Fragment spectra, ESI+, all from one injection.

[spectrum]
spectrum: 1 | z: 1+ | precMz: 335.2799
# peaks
55.0550 4.2 (C4H7+)
57.0708 29.6 (C4H9+)
67.0551 21.9 (C5H7+)
69.0707 17.6 (C5H9+)
71.0863 34.1 (C5H11+)
81.0706 47.9 (C6H9+)
83.0863 15.6 (C6H11+)
85.1019 28.0 (C6H13+)
89.0603 100.0
90.0638 3.8
93.0704 9.3 (C7H9+)
95.0861 55.8 (C7H11+)
97.1018 12.2 (C7H13+)
107.0707 4.0
107.0856 13.6 (C8H11+)
109.1016 42.3 (C8H13+)
121.1019 16.2 (C9H13+)
123.1169 22.9 (C9H15+)
133.0862 22.6
133.1011 8.0 (C10H13+)
135.1175 13.7 (C10H15+)
137.1326 9.3 (C10H17+)
147.1170 4.0
149.0233 3.9
149.0707 7.7
149.1325 8.0 (C11H17+)
317.2829 8.5
333.1521 11.0
Ion C18H39O5+, likely [M+H]+ of C18H38O5; structure open. Confidence 0.92. RT = 989 s.
Candidates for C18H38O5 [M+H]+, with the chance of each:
2-[2-[2-(2-decoxyethoxy)ethoxy]ethoxy]ethanol, CCCCCCCCCCOCCOCCOCCOCCO 0.22
something else 0.78

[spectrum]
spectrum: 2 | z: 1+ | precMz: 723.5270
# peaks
59.0500 8.9 (C3H7O+)
67.0551 3.6
69.0707 4.5 (C5H9+)
81.0706 3.7
83.0862 5.5 (C6H11+)
87.0446 6.0 (C4H7O2+)
89.0603 22.8 (C4H9O2+)
95.0862 6.3 (C7H11+)
97.1017 3.6
109.1014 3.5
133.0862 6.6 (C6H13O3+)
309.2788 100.0 (C20H37O2+)
310.2817 20.5
621.4195 3.4
Ion C38H75O12+, likely [M+H]+ of C38H74O12; structure open. Likely class: Fatty Acyls. Confidence 0.96. RT = 927 s.
Candidates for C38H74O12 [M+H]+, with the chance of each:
CCCCCCCCC=CCCCCCCCC(=O)OCCOCCOCCOCCOCCOCCOCCOCCOCCOCCO (in silico) 0.19
something else 0.81

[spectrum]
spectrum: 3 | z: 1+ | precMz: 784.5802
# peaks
69.0706 4.5 (C5H9+)
81.0706 4.4 (C6H9+)
83.0862 4.2 (C6H11+)
87.0446 3.4
89.0603 32.0 (C4H9O2+)
95.0862 4.3 (C7H11+)
133.0861 10.2 (C6H13O3+)
184.0734 3.1
309.2787 100.0 (C20H37O2+)
310.2824 26.9
311.2851 3.4
Ion C40H82NO13+, likely [M+NH4]+ of C40H78O13; structure open. Confidence 0.98. RT = 910 s.
Candidates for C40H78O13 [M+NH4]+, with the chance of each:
CCCCCCCCC=CCCCCCCCC(=O)OCCOCCOCCOCCOCCOCCOCCOCCOCCOCCOCCO (in silico) 0.20
something else 0.80

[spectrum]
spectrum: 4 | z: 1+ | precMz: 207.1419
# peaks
57.0708 72.8 (C4H9+)
58.0740 3.9
71.0863 100.0 (C5H11+)
72.0896 4.7
87.0446 6.0 (C4H7O2+)
124.0872 18.6
148.0871 5.6
149.0235 6.7
149.0704 3.5
150.0663 12.6
165.1138 9.9
166.0976 14.4
168.0763 4.0
179.1101 99.5 (C8H19O2S+ loss of C2H4)
180.1134 10.2
181.1054 3.8
Ion C10H23O2S+, likely [M+H]+ of C10H22O2S; structure open. Confidence 0.99. RT = 977 s.
Candidates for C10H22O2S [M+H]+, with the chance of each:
1-ethylsulfonyloctane, CCCCCCCCS(=O)(=O)CC (in silico) 0.09
CCCCCCCCS(=O)OCC (in silico) 0.05
something else 0.86

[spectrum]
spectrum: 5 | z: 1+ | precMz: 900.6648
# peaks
89.0604 5.4 (C4H9O2+)
95.0861 3.6
199.1694 100.0 (C12H23O2+)
200.1732 13.9
227.2007 98.8 (C14H27O2+)
228.2037 14.2
Ion C46H94NO15+, likely [M+NH4]+ of C46H90O15; structure open. Likely class: Glycerolipids. Confidence 0.94. RT = 996 s.
Candidates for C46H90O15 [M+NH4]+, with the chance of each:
CCCCCCCCCCCC(=O)OCCOCCOCCOCCOCCOCCOCCOCCOCCOCCOCCOCCOC(=O)CCCCCCCCC 0.48
CCCCCCCCCCCCCC(=O)OCCOCCOCCOCCOCCOCCOCCOCCOCCOCCOCCOCCOC(=O)CCCCCCC (in silico) 0.08
something else 0.44

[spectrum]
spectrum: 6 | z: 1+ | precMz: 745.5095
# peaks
59.0500 2.4 (C3H7O+)
69.0707 1.2 (C5H9+)
74.0675 0.5
78.1129 0.5
81.0704 1.2 (C6H9+)
87.0446 0.6 (C4H7O2+)
89.0604 1.4 (C4H9O2+)
95.0860 0.8 (C7H11+)
178.7863 0.5
219.1744 0.9 (C15H23O+)
291.7118 0.5
309.2765 1.0 (C18H38NaO2+)
463.2513 0.9 (C20H40NaO10+)
464.2555 0.8
517.9500 0.7
665.4406 0.8
727.5938 0.6
745.5069 100.0 (C38H74NaO12+ precursor)
Ion C38H74NaO12+, likely [M+Na]+ of C38H74O12; structure open. Another ion of the same compound would help confirm this. Confidence 0.92. RT = 931 s

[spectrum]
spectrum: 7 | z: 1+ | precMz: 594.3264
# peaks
57.0707 3.2
59.0500 3.3
73.0289 3.8
74.0972 37.5 (C4H12N+)
89.0603 8.9 (C4H9O2+)
107.0494 4.4 (C7H7O+)
120.0811 19.9 (C8H10N+)
124.9999 4.5
152.0564 3.8
173.0601 4.1 (C11H9O2+)
199.1326 13.6 (C11H19O3+)
221.1513 4.7 (C12H22NaO2+)
268.2635 3.9
335.1827 90.3 (C17H28NaO5+)
336.1871 18.3
352.2106 3.5
365.1917 15.7
382.2184 3.7
408.1993 69.1 (C19H31NNaO7+)
409.2025 17.0
562.2993 100.0 (C28H45NNaO9+ loss of CH4O)
563.3031 35.9
564.3062 5.1
Ion C29H49NNaO10+, likely [M+Na]+ of C29H49NO10; structure open. Confidence 0.98. RT = 925 s.
Candidates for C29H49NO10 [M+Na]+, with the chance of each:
C=C1CC(OC)(C(O)C(=O)NC2OCOC3C2OC(CC(O)CCCC=CCO)C(C)(C)C3OC)OC(C)C1C (in silico) 0.13
C=C1CC(OC)(C(O)C(=O)NC(OC)C2CC(O)C(C)(C)C(CC(COC(=O)C(C)=CC)OC)O2)OC(C)C1C (in silico) 0.05
something else 0.82

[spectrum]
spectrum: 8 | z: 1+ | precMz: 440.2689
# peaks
57.0708 77.6 (C4H9+)
69.0708 9.6 (C5H9+)
71.0863 100.0 (C5H11+)
74.0971 10.9
81.0703 4.1 (C6H9+)
95.0861 4.2 (C7H11+)
98.9846 4.8
99.0083 33.4 (C4H3O3+)
101.0237 18.5 (C4H5O3+)
104.0710 9.6
117.0185 9.7 (C4H5O4+)
180.9803 30.7 (C4H5O6S+)
198.9908 91.2 (C4H7O7S+)
199.9936 3.6
The ion is C20H42NO7S+. Confidence 0.99. RT = 969 s

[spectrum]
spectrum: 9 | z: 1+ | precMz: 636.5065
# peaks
59.0500 4.3 (C3H7O+)
69.0707 4.7 (C5H9+)
74.0972 5.3
83.0866 3.3
89.0604 11.8
95.0859 5.0 (C7H11+)
112.0510 15.8
227.2006 3.9
309.2788 100.0 (C20H37O2+)
310.2821 24.5
522.4070 13.3
Ion C34H70NO9+, likely [M+NH4]+ of C34H66O9; structure open. Confidence 0.92. RT = 974 s.
Candidates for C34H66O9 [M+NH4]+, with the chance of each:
CCCCCCCCC=CCCCCCCCC(=O)OCCOCCOCCOCCOCCOCCOCCOCC (in silico) 0.20
something else 0.80

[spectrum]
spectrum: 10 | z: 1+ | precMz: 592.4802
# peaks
81.0708 3.5
83.0863 3.6
89.0603 11.6
109.1014 3.4
140.0817 9.6
309.2787 100.0 (C20H37O2+)
310.2820 29.4
Ion C32H66NO8+, likely [M+NH4]+ of C32H62O8; structure open. Likely class: Fatty Acyls. Confidence 0.95. RT = 987 s.
Candidates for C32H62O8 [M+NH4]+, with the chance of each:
CCCCCCCCC=CCCCCCCCC(=O)OCCOCCOCCOCCOCCOCCOCC (in silico) 0.20
something else 0.80

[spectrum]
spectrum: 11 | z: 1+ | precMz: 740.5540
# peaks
69.0707 4.0
81.0705 4.7 (C6H9+)
83.0862 4.5 (C6H11+)
89.0604 23.9 (C4H9O2+)
95.0861 5.2 (C7H11+)
97.1018 3.2
133.0860 7.1 (C6H13O3+)
309.2787 100.0 (C20H37O2+)
310.2821 23.4
Ion C38H78NO12+, likely [M+NH4]+ of C38H74O12; structure open. Likely class: Fatty Acyls. Confidence 0.99. RT = 919 s.
Candidates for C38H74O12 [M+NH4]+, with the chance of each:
CCCCCCCCC=CCCCCCCCC(=O)OCCOCCOCCOCCOCCOCCOCCOCCOCCOCCO (in silico) 0.22
something else 0.78

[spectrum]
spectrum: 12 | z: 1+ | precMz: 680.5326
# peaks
69.0706 5.1 (C5H9+)
81.0704 4.7 (C6H9+)
89.0603 19.0
95.0860 4.8 (C7H11+)
116.0531 4.3
133.0862 7.5
309.2787 100.0 (C20H37O2+)
310.2820 27.2
Ion C36H74NO10+, likely [M+NH4]+ of C36H70O10; structure open. Confidence 0.96. RT = 954 s.
Candidates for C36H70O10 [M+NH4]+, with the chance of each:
CCCCCCCCC=CCCCCCCCC(=O)OCCOCCOCCOCCOCCOCCOCCOCCOCC (in silico) 0.20
something else 0.80

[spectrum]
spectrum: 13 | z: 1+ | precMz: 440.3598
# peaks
57.0708 37.7 (C4H9+)
69.0707 4.3 (C5H9+)
71.0864 52.1 (C5H11+)
72.0816 5.7
73.0655 4.0 (C4H9O+)
74.0972 6.6
81.0706 3.9
83.0863 5.7 (C6H11+)
85.1019 27.6 (C6H13+)
89.0604 100.0 (C4H9O2+)
90.0556 24.9
90.0637 4.0
99.0083 10.0 (C4H3O3+)
101.0238 4.2 (C4H5O3+)
104.0709 3.9
107.0707 4.8 (C4H11O3+)
109.1019 4.2 (C8H13+)
132.1020 12.3
133.0861 28.9 (C6H13O3+)
177.1126 4.8 (C8H17O4+)
180.9801 5.7
198.9908 26.0
255.2315 3.7
The ion is C22H50NO7+. Likely class: Organooxygen compounds. Confidence 0.97. RT = 980 s

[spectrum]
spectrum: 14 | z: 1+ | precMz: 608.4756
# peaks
89.0604 12.2
133.0862 4.1
309.2789 100.0 (C20H37O2+)
310.2822 23.1
Ion C32H66NO9+, likely [M+NH4]+ of C32H62O9; structure open. Likely class: Fatty Acyls. Confidence 1.00. RT = 977 s.
Candidates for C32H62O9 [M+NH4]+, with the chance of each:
CCCCCCCCC=CCCCCCCCC(=O)OCCOCCOCCOCCOCCOCCOCCO (in silico) 0.17
something else 0.83

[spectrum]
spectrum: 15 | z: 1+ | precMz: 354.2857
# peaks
57.0708 4.6 (C4H9+)
59.0500 23.5 (C3H7O+)
79.0217 3.8
87.0447 13.0 (C4H7O2+)
89.0603 3.9
93.0372 4.0
95.0165 5.9
101.0965 6.9 (C6H13O+)
103.0758 100.0 (C5H11O2+)
104.0791 4.8
117.0732 3.6
119.0706 3.1
131.0889 3.3
149.0596 7.8
Ion C17H40NO6+, likely [M+NH4]+ of C17H36O6; structure open. Likely class: Organooxygen compounds. Confidence 0.92. RT = 942 s.
Candidates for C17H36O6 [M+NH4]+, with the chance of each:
CCCCOCCOCCOCOCCOCCOCCCC 0.42
something else 0.58

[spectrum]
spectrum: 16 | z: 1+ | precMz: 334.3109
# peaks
57.0707 7.6 (C4H9+)
67.0550 44.3 (C5H7+)
69.0707 22.4 (C5H9+)
81.0705 82.0 (C6H9+)
82.0739 6.5
83.0863 19.4 (C6H11+)
91.0549 7.4 (C7H7+)
93.0704 14.0 (C7H9+)
95.0861 100.0 (C7H11+)
96.0893 6.9
97.1018 14.4 (C7H13+)
100.0763 8.1 (C5H10NO+)
107.0860 22.3 (C8H11+)
109.1017 69.6 (C8H13+)
114.0916 7.8 (C6H12NO+)
119.0855 8.8 (C9H11+)
121.1014 29.4 (C9H13+)
123.1173 31.8 (C9H15+)
131.0856 7.4 (C10H11+)
133.1014 8.8 (C10H13+)
135.1170 29.5 (C10H15+)
137.1326 14.2 (C10H17+)
147.1166 6.3 (C11H15+)
149.0233 7.4
149.1326 16.8 (C11H17+)
163.1482 8.2 (C12H19+)
317.2843 23.0 (C22H37O+ loss of NH3)
318.2868 7.2
The ion is C22H40NO+. Likely class: Fatty Acyls. Confidence 1.00. RT = 934 s

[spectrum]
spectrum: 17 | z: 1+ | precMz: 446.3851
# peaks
57.0344 1.4 (C3H5O+)
57.0708 5.2 (C4H9+)
58.0660 7.7 (C3H8N+)
59.0738 1.7
60.0816 5.8 (C3H10N+)
69.0707 0.6 (C5H9+)
71.0863 5.4 (C5H11+)
73.0292 0.5 (C3H5O2+)
74.0973 0.9 (C4H12N+)
75.0448 4.3 (C3H7O2+)
85.0291 1.2 (C4H5O2+)
85.1018 4.0 (C6H13+)
87.0447 2.4 (C4H7O2+)
105.0552 1.0 (C4H9O3+)
131.0704 1.5 (C6H11O3+)
144.1021 3.6 (C7H14NO2+)
149.0234 0.6
162.1128 0.9 (C7H16NO3+)
202.9619 0.6
218.1396 0.8 (C10H20NO4+)
236.1495 2.0 (C10H22NO5+)
446.3837 100.0 (C25H52NO5+ precursor)
The ion is C25H52NO5+. Confidence 0.95. RT = 977 s

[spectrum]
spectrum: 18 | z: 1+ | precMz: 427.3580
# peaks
57.0708 45.4 (C4H9+)
69.0707 25.0 (C5H9+)
71.0863 51.9 (C5H11+)
74.0971 14.9
81.0706 29.0 (C6H9+)
83.0864 28.7 (C6H11+)
85.1018 15.1 (C6H13+)
93.0704 14.0 (C7H9+)
95.0862 49.2 (C7H11+)
97.1017 23.3 (C7H13+)
107.0862 15.8 (C8H11+)
109.1015 24.2 (C8H13+)
111.0810 14.0 (C7H11O+)
121.1015 17.8 (C9H13+)
123.1171 16.8 (C9H15+)
145.1012 13.8 (C11H13+)
157.1009 20.0 (C12H13+)
159.1166 18.3 (C12H15+)
169.1018 25.5 (C13H13+)
171.1168 100.0 (C13H15+)
185.1328 18.0 (C14H17+)
211.1479 37.0 (C16H19+)
212.1547 16.2
213.1638 26.8 (C16H21+)
265.1944 21.3
391.3369 14.7 (C29H43+ loss of 2 H2O)
409.3455 31.2
410.3509 14.2
The ion is C29H47O2+. Confidence 0.99. RT = 964 s

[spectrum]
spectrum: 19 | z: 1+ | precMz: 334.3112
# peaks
57.0708 13.1 (C4H9+)
67.0550 50.8 (C5H7+)
69.0708 29.9 (C5H9+)
81.0705 87.5 (C6H9+)
83.0863 23.1 (C6H11+)
91.0548 9.8 (C7H7+)
93.0704 14.9 (C7H9+)
95.0861 100.0 (C7H11+)
96.0894 8.1
97.1018 13.8 (C7H13+)
105.0704 8.8 (C8H9+)
107.0858 20.5 (C8H11+)
109.1016 70.1 (C8H13+)
110.1050 7.0
114.0918 7.4 (C6H12NO+)
119.0856 10.2 (C9H11+)
121.1014 35.8 (C9H13+)
123.1171 36.3 (C9H15+)
131.0855 8.6 (C10H11+)
133.1013 9.3 (C10H13+)
135.1168 27.1 (C10H15+)
137.1325 9.8 (C10H17+)
145.1012 7.8 (C11H13+)
147.1170 7.7 (C11H15+)
149.0232 8.5
149.1323 19.0 (C11H17+)
163.1487 9.5 (C12H19+)
317.2841 25.0 (C22H37O+ loss of NH3)
The ion is C22H40NO+. Likely class: Fatty Acyls. Confidence 1.00. RT = 971 s

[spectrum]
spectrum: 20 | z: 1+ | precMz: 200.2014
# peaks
55.0552 1.1 (C4H7+)
57.0708 7.4 (C4H9+)
69.0707 12.0 (C5H9+)
71.0500 1.2 (C4H7O+)
71.0863 4.7 (C5H11+)
72.0815 1.4 (C4H10N+)
74.0608 4.0 (C3H8NO+)
74.0972 10.3 (C4H12N+)
81.0706 1.2 (C6H9+)
83.0861 3.5 (C6H11+)
85.0654 1.0 (C5H9O+)
86.0969 1.2 (C5H12N+)
88.0764 18.0 (C4H10NO+)
95.0862 1.4 (C7H11+)
97.1019 1.2 (C7H13+)
100.0762 9.2 (C5H10NO+)
102.0918 11.0 (C5H12NO+ loss of C7H14)
111.1171 7.2 (C8H15+ loss of C4H11NO)
114.0552 2.4
114.0918 1.4 (C6H12NO+ loss of C6H14)
115.9644 2.2
116.1074 3.5 (C6H14NO+ loss of C6H12)
128.9506 1.4
133.9746 1.0
146.9615 2.3
156.1747 3.7 (C10H22N+ loss of C2H4O)
158.1546 4.8 (C9H20NO+ loss of C3H6)
200.2010 100.0 (C12H26NO+ precursor)
Ion C12H26NO+, likely [M+H]+ of C12H25NO; structure open. Confidence 0.91. RT = 950 s.
Candidates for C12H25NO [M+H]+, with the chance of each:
Dodecanamide, CCCCCCCCCCCC(N)=O 0.27
something else 0.73

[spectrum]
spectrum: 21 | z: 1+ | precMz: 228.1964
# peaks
55.0551 11.3 (C4H7+)
67.0550 27.4 (C5H7+)
69.0707 19.4 (C5H9+)
79.0549 5.9 (C6H7+)
81.0706 49.1 (C6H9+)
83.0862 41.3 (C6H11+)
85.0655 6.1 (C5H9O+)
93.0705 15.8 (C7H9+)
95.0861 100.0 (C7H11+)
96.0895 7.5
97.0654 10.7 (C6H9O+)
97.1018 24.6 (C7H13+)
107.0860 16.3 (C8H11+)
109.1017 55.4 (C8H13+)
110.1049 5.7
111.0809 10.7 (C7H11O+)
119.0860 11.2 (C9H11+)
121.1015 9.2 (C9H13+)
123.1171 7.6 (C9H15+)
131.0858 7.3
133.1014 16.5 (C10H13+ loss of C3H13NO2)
137.0961 6.0
147.1171 9.1 (C11H15+ loss of C2H11NO2)
149.1325 7.8 (C11H17+ loss of C2H9NO2)
151.1486 5.9 (C11H19+ loss of C2H7NO2)
173.1326 10.2
175.1484 30.0 (C13H19+ loss of 2 H2O + NH3)
193.1588 6.2 (C13H21O+ loss of H2O + NH3)
The ion is C13H26NO2+. Likely class: Fatty Acyls. Confidence 1.00. RT = 938 s

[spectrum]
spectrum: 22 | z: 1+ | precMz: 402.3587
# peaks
56.0505 15.0 (C3H6N+)
57.0345 3.9
57.0708 4.9 (C4H9+)
71.0863 3.5
73.0290 4.1 (C3H5O2+)
74.0973 14.1 (C4H12N+)
81.0705 14.3 (C6H9+)
83.0861 4.9 (C6H11+)
85.1018 4.1 (C6H13+)
86.0607 17.9 (C4H8NO+)
95.0861 15.4 (C7H11+)
97.1015 4.4 (C7H13+)
104.0711 100.0 (C4H10NO2+)
109.1015 12.1 (C8H13+)
122.0815 78.3 (C4H12NO3+)
123.1175 4.0 (C9H15+)
149.0232 3.2
312.3246 3.4
383.3316 4.5
384.3472 57.1 (C23H46NO3+ loss of H2O)
385.3505 16.4
Ion C23H48NO4+, likely [M+H]+ of C23H47NO4; structure open. Likely class: Fatty Acyls. Confidence 0.93. RT = 971 s.
Candidates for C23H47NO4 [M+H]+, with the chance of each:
CCCCCCCCCCCCCCCCCCC(=O)OCC(N)(CO)CO (in silico) 0.04
CCCCCCCCCCCCCCCCCCC(=O)NC(CO)(CO)CO 0.04
CCCCCCCCCCCCCCCCCCC(=O)ON(CCO)CCO (in silico) 0.03
something else 0.89

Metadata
Organism: Theonella swinhoei
Instrument: Q Exactive
Study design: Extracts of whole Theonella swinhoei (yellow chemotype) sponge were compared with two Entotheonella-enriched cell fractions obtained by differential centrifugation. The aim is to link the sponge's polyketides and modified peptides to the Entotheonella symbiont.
Sample metadata: material: whole sponge; strain: yellow chemotype
Project: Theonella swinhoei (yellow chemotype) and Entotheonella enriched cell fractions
